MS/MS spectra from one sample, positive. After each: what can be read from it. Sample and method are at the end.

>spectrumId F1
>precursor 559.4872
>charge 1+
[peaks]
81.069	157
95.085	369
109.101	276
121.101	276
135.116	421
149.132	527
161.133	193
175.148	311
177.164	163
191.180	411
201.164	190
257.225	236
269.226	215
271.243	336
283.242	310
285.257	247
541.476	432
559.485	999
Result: Ion formula probably C40H63O+. RT 17.5 min.
Assigned peaks: 81.069 C6H9+; 95.085 C7H11+; 109.101 C8H13+; 149.132 C11H17+; 161.133 C12H17+; 175.148 C13H19+; 177.164 C13H21+; 191.180 C14H23+; 201.164 C15H21+; 257.225 C19H29+; 269.226 C20H29+; 283.242 C21H31+; 285.257 C21H33+; 541.476 C40H61+; 559.485 precursor

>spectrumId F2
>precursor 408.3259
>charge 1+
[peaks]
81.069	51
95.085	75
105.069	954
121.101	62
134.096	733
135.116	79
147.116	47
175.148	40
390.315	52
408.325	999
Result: C28H42NO+; most likely C28H41NO as [M+H]+. No structure assigned. RT 17.5 min.
Assigned peaks: 81.069 C6H9+; 95.085 C7H11+; 105.069 C8H9+; 134.096 C9H12N+; 175.148 C13H19+; 390.315 C28H40N+; 408.325 precursor

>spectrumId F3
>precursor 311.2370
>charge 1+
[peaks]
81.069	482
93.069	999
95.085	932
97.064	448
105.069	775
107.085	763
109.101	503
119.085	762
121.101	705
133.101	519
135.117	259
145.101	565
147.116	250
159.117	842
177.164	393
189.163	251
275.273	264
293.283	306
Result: The ion is C22H31O+. RT 17.5 min.
Assigned peaks: 81.069 C6H9+; 93.069 C7H9+; 95.085 C7H11+; 97.064 C6H9O+; 105.069 C8H9+; 107.085 C8H11+; 109.101 C8H13+; 119.085 C9H11+; 177.164 C13H21+; 189.163 C14H21+
Possible structures (probability): Desogestrel, C#CC1(O)CCC2C3CCC4=CCCCC4C3C(=C)CC21CC as [M+H]+ 7%; CC(C=CC=C(C)C1=CC2=C(C)CCCC2(C)CCC1)=CC=O as [M+H]+ 7%; CC(C=CC=C(C)C1=CC2=C(CCC1)CCCC2(C)C)=CC=O as [M+H]+ 6%; CC12Cc3cocc3CC1CCC1C2CCC2(C)C1CCC2(C)O as [M+H-H2O]+ 4%; not listed 76%

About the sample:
Species: Dictyota pulchella
Mass spectrometer: impact II
Preparation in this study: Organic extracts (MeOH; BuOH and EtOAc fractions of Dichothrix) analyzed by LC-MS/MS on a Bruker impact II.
Project: Sea Urchin Feeding studies
Tags: cyanobacteria, algae, sea urchin, molassamide, dictyol B
